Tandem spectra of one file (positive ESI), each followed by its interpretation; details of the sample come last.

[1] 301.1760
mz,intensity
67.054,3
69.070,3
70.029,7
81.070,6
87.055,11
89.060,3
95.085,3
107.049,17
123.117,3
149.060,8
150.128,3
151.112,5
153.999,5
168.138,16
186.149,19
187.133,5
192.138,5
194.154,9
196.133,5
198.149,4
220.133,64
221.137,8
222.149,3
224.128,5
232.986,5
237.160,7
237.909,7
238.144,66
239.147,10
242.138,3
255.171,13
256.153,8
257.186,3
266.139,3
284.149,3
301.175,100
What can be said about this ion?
Ion formula probably C14H25N2O5+. (p = 0.54). tR 2.9 min.
Peak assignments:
- m/z 67.054 C5H7+
- m/z 69.070 C5H9+
- m/z 70.029 C3H4NO+
- m/z 81.070 C6H9+
- m/z 87.055 C3H7N2O+
- m/z 95.085 C7H11+
- m/z 107.049 C7H7O+
- m/z 123.117 C9H15+
- m/z 149.060 C9H9O2+
- m/z 150.128 C10H16N+
- m/z 151.112 C10H15O+
- m/z 168.138 C10H18NO+
- m/z 186.149 C10H20NO2+
- m/z 187.133 C10H19O3+
- m/z 192.138 C12H18NO+
- m/z 194.154 C12H20NO+
- m/z 196.133 C11H18NO2+
- m/z 198.149 C11H20NO2+
- m/z 220.133 C13H18NO2+
- m/z 222.149 C13H20NO2+
- m/z 224.128 C12H18NO3+
- m/z 237.160 C13H21N2O2+
- m/z 238.144 C13H20NO3+
- m/z 242.138 C12H20NO4+
- m/z 255.171 C13H23N2O3+
- m/z 256.153 C13H22NO4+
- m/z 257.186 C13H25N2O3+
- m/z 266.139 C14H20NO4+
- m/z 284.149 C14H22NO5+
- m/z 301.175 C14H25N2O5+ (precursor)

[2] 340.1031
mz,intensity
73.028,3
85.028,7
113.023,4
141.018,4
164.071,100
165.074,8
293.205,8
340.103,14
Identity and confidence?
Ion C15H18NO8+, likely [M+H]+ of C15H17NO8; structure open. Class: Organooxygen compounds. (p = 0.97). tR 2.9 min.
Possible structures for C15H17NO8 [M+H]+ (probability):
- O=C1CCc2cc(OC3OC(C(=O)O)C(O)C(O)C3O)ccc2N1 (0.20)
- C=CC(=O)Nc1ccc(OC2OC(C(=O)O)C(O)C(O)C2O)cc1 (0.04)
- 5-Hydroxy-6-methoxyindole glucuronide, COc1cc2[nH]ccc2cc1OC1OC(C(=O)O)C(O)C(O)C1O (0.04)
- none of these (0.72)
Peak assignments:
- m/z 85.028 C4H5O2+
- m/z 113.023 C5H5O3+
- m/z 141.018 C6H5O4+
- m/z 164.071 C9H10NO2+
- m/z 340.103 C15H18NO8+ (precursor)

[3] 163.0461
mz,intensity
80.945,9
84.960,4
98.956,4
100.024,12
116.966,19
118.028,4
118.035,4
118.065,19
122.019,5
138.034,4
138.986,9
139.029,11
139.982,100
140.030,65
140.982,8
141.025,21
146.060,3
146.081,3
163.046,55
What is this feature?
Unassigned. tR 2.9 min.

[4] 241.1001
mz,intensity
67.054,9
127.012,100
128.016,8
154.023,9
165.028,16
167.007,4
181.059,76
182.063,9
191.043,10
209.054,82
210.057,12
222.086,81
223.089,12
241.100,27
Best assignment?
No annotation. tR 3.0 min.

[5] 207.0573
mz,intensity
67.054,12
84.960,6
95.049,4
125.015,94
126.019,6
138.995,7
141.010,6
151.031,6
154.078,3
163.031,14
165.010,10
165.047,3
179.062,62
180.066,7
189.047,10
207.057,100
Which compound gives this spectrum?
Ion formula C12H12ClO+; adduct and structure open. Possibly formed in the source. (p = 0.99). tR 3.1 min.
Peak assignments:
- m/z 67.054 C5H7+
- m/z 95.049 C6H7O+
- m/z 125.015 C7H6Cl+
- m/z 138.995 C7H4ClO+
- m/z 141.010 C7H6ClO+
- m/z 151.031 C9H8Cl+
- m/z 163.031 C10H8Cl+
- m/z 165.010 C9H6ClO+
- m/z 179.062 C11H12Cl+
- m/z 189.047 C12H10Cl+
- m/z 207.057 C12H12ClO+ (precursor)

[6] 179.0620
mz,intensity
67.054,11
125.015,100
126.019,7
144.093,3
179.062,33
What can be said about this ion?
Ion formula C11H12Cl+; adduct and structure open. Possibly formed in the source. (p = 0.92). tR 3.1 min.
Peak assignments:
- m/z 67.054 C5H7+
- m/z 125.015 C7H6Cl+
- m/z 179.062 C11H12Cl+ (precursor)

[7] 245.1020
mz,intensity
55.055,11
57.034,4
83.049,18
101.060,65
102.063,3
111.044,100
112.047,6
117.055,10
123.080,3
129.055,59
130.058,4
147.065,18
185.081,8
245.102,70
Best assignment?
Ion formula C11H17O6+; adduct and structure open. (p = 0.99). tR 3.1 min.
Peak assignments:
- m/z 55.055 C4H7+
- m/z 57.034 C3H5O+
- m/z 83.049 C5H7O+
- m/z 101.060 C5H9O2+
- m/z 111.044 C6H7O2+
- m/z 117.055 C5H9O3+
- m/z 129.055 C6H9O3+
- m/z 147.065 C6H11O4+
- m/z 185.081 C9H13O4+
- m/z 245.102 C11H17O6+ (precursor)

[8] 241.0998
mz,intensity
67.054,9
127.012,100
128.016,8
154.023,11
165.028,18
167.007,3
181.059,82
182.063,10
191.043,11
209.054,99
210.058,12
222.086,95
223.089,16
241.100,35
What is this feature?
No annotation. tR 3.1 min.

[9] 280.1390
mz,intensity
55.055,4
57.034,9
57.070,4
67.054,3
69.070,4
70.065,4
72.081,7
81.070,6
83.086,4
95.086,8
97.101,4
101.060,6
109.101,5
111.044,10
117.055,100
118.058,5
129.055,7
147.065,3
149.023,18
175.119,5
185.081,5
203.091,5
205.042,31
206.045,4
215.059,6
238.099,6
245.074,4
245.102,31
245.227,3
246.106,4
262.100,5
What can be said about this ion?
Ion C11H22NO7+, likely [M+NH4]+ of C11H18O7; structure open. (p = 0.99). tR 3.1 min.
Possible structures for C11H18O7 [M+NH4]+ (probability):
- CC(=O)OCC(CO)OC(=O)CCCCC(=O)O (in silico) (0.08)
- CC(=O)OCC(O)COC(=O)CCCCC(=O)O (in silico) (0.04)
- none of these (0.88)
Peak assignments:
- m/z 57.034 C3H5O+
- m/z 57.070 C4H9+
- m/z 69.070 C5H9+
- m/z 81.070 C6H9+
- m/z 83.086 C6H11+
- m/z 95.086 C7H11+
- m/z 101.060 C5H9O2+
- m/z 109.101 C8H13+
- m/z 111.044 C6H7O2+
- m/z 117.055 C5H9O3+
- m/z 129.055 C6H9O3+
- m/z 149.023 C8H5O3+
- m/z 185.081 C9H13O4+
- m/z 203.091 C9H15O5+
- m/z 245.102 C11H17O6+

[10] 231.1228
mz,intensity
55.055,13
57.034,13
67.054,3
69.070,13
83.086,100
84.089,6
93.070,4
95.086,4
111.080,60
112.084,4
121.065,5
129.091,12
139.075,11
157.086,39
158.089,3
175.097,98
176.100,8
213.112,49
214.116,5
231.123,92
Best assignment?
Ion formula C11H19O5+; adduct and structure open. (p = 0.99). tR 3.2 min.
Possible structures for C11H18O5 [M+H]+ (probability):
- 8-(oxiran-2-ylmethoxy)-8-oxooctanoic acid, O=C(O)CCCCCCC(=O)OCC1CO1 (0.24)
- O=C1CCCCCCC(=O)OC(CO)CO1 (in silico) (0.03)
- none of these (0.73)
Peak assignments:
- m/z 55.055 C4H7+
- m/z 57.034 C3H5O+
- m/z 69.070 C5H9+
- m/z 83.086 C6H11+
- m/z 93.070 C7H9+
- m/z 95.086 C7H11+
- m/z 111.080 C7H11O+
- m/z 121.065 C8H9O+
- m/z 129.091 C7H13O2+
- m/z 139.075 C8H11O2+
- m/z 157.086 C8H13O3+
- m/z 175.097 C8H15O4+
- m/z 213.112 C11H17O4+
- m/z 231.123 C11H19O5+ (precursor)

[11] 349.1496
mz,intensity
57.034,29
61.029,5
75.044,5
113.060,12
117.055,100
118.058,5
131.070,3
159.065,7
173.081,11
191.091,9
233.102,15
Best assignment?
Ion formula probably C15H25O9+. (p = 0.85). tR 3.3 min.
Peak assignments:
- m/z 57.034 C3H5O+
- m/z 61.029 C2H5O2+
- m/z 75.044 C3H7O2+
- m/z 113.060 C6H9O2+
- m/z 117.055 C5H9O3+
- m/z 159.065 C7H11O4+
- m/z 173.081 C8H13O4+
- m/z 191.091 C8H15O5+
- m/z 233.102 C10H17O6+

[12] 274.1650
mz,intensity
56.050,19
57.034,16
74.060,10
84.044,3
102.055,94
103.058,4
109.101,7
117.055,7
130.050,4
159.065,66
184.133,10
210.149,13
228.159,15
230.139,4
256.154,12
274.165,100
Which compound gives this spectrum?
Ion C13H24NO5+, likely [M+H]+ of C13H23NO5; structure open. Class: Carboxylic acids and derivatives. (p = 0.75). tR 3.3 min.
Peak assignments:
- m/z 56.050 C3H6N+
- m/z 57.034 C3H5O+
- m/z 74.060 C3H8NO+
- m/z 102.055 C4H8NO2+
- m/z 109.101 C8H13+
- m/z 117.055 C5H9O3+
- m/z 130.050 C5H8NO3+
- m/z 159.065 C7H11O4+
- m/z 184.133 C10H18NO2+
- m/z 210.149 C12H20NO2+
- m/z 228.159 C12H22NO3+
- m/z 230.139 C11H20NO4+
- m/z 256.154 C13H22NO4+
- m/z 274.165 C13H24NO5+ (precursor)

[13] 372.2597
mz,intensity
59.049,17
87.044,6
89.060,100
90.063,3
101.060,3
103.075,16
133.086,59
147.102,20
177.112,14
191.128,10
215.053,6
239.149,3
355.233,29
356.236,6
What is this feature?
Ion C16H38NO8+, likely [M+NH4]+ of C16H34O8; structure open. Class: Organooxygen compounds. (p = 0.99). tR 3.4 min.
Possible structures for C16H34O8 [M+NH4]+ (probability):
- COCCOCCOCCOCCOCCOCCOCCOC (0.08)
- CC(O)COC(C)COCCOCCOCCOCCOCCO (in silico) (0.06)
- OCCCOCCOCCOCCOCCOCCOCCCO (0.04)
- none of these (0.82)
Peak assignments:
- m/z 59.049 C3H7O+
- m/z 87.044 C4H7O2+
- m/z 89.060 C4H9O2+
- m/z 103.075 C5H11O2+
- m/z 133.086 C6H13O3+
- m/z 147.102 C7H15O3+
- m/z 177.112 C8H17O4+
- m/z 191.128 C9H19O4+
- m/z 355.233 C16H35O8+

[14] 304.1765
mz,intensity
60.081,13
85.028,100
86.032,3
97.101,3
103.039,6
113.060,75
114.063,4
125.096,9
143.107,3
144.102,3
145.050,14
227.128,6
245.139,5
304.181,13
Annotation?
Fragments are those of a acylcarnitine. Mass fits CAR 7:1;O2, C14H25NO6, as [M+H]+. Only the carbons, unsaturation and extra oxygens of the chain are known. tR 3.4 min.
Peak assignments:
- m/z 60.081 C3H10N+
- m/z 85.028 C4H5O2+
- m/z 103.039 C4H7O3+
- m/z 113.060 C6H9O2+
- m/z 125.096 C8H13O+
- m/z 145.050 C6H9O4+
- m/z 227.128 C12H19O4+
- m/z 245.139 C12H21O5+

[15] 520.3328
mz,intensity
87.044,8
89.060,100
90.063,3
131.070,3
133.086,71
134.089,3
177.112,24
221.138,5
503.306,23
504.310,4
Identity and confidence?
undecaethylene glycol, C22H46O12, [M+NH4]+, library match (level 2). SMILES OCCOCCOCCOCCOCCOCCOCCOCCOCCOCCOCCO. Compound class: Organic oxygen compounds / Organooxygen compounds. tR 3.4 min.
Peak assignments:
- m/z 87.044 C4H7O2+
- m/z 89.060 C4H9O2+ (*CCOCCO)
- m/z 131.070 C6H11O3+
- m/z 133.086 C6H13O3+ (*CCOCCOCCO)
- m/z 177.112 C8H17O4+ (*CCOCCOCCOCCO)
- m/z 221.138 C10H21O5+ (*CCOCCOCCOCCOCCO)
- m/z 503.306 C22H47O12+

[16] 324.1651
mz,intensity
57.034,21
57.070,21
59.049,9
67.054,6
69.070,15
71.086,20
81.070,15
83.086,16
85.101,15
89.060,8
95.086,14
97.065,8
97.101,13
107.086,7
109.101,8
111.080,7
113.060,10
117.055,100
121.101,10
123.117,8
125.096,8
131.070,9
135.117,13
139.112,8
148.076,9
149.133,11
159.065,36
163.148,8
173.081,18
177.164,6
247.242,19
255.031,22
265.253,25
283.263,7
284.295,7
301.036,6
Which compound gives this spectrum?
Ion C13H26NO8+, likely [M+NH4]+ of C13H22O8; structure open. (p = 0.95). tR 3.4 min.
Peak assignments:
- m/z 57.034 C3H5O+
- m/z 57.070 C4H9+
- m/z 59.049 C3H7O+
- m/z 67.054 C5H7+
- m/z 69.070 C5H9+
- m/z 71.086 C5H11+
- m/z 81.070 C6H9+
- m/z 83.086 C6H11+
- m/z 85.101 C6H13+
- m/z 89.060 C4H9O2+
- m/z 95.086 C7H11+
- m/z 97.065 C6H9O+
- m/z 97.101 C7H13+
- m/z 107.086 C8H11+
- m/z 109.101 C8H13+
- m/z 111.080 C7H11O+
- m/z 113.060 C6H9O2+
- m/z 117.055 C5H9O3+
- m/z 121.101 C9H13+
- m/z 123.117 C9H15+
- m/z 125.096 C8H13O+
- m/z 131.070 C6H11O3+
- m/z 135.117 C10H15+
- m/z 139.112 C9H15O+
- m/z 149.133 C11H17+
- m/z 159.065 C7H11O4+
- m/z 163.148 C12H19+
- m/z 173.081 C8H13O4+

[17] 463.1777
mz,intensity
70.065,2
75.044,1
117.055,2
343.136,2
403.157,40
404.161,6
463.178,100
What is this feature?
Ion C18H32NaO12+, likely [M+Na]+ of C18H32O12; structure open. (p = 0.92). tR 3.4 min.
Possible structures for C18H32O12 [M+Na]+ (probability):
- CC(=O)OCC(O)COCC(COCC(O)COC(C)=O)OCC(O)COC(C)=O (in silico) (0.12)
- CC(=O)OCC(CO)OCC(COC(CO)COC(C)=O)OC(CO)COC(C)=O (in silico) (0.03)
- none of these (0.85)
Peak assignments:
- m/z 117.055 C5H9O3+
- m/z 343.136 C14H24NaO8+
- m/z 403.157 C16H28NaO10+
- m/z 463.178 C18H32NaO12+ (precursor)

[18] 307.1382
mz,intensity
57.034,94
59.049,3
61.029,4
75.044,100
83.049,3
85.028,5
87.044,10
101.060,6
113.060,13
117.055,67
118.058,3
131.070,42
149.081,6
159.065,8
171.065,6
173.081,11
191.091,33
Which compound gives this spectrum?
Ion C13H23O8+, likely [M+H]+ of C13H22O8; structure open. (p = 0.89). tR 3.4 min.
Peak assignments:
- m/z 57.034 C3H5O+
- m/z 75.044 C3H7O2+
- m/z 85.028 C4H5O2+
- m/z 87.044 C4H7O2+
- m/z 101.060 C5H9O2+
- m/z 113.060 C6H9O2+
- m/z 117.055 C5H9O3+
- m/z 131.070 C6H11O3+
- m/z 149.081 C6H13O4+
- m/z 159.065 C7H11O4+
- m/z 171.065 C8H11O4+
- m/z 173.081 C8H13O4+
- m/z 191.091 C8H15O5+

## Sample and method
Sample origin: Baboon
Mass spectrometer: Q Exactive
Study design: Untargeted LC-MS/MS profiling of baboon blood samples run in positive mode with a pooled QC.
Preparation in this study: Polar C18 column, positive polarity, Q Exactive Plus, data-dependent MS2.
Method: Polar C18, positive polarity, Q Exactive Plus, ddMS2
Material: blood
Study: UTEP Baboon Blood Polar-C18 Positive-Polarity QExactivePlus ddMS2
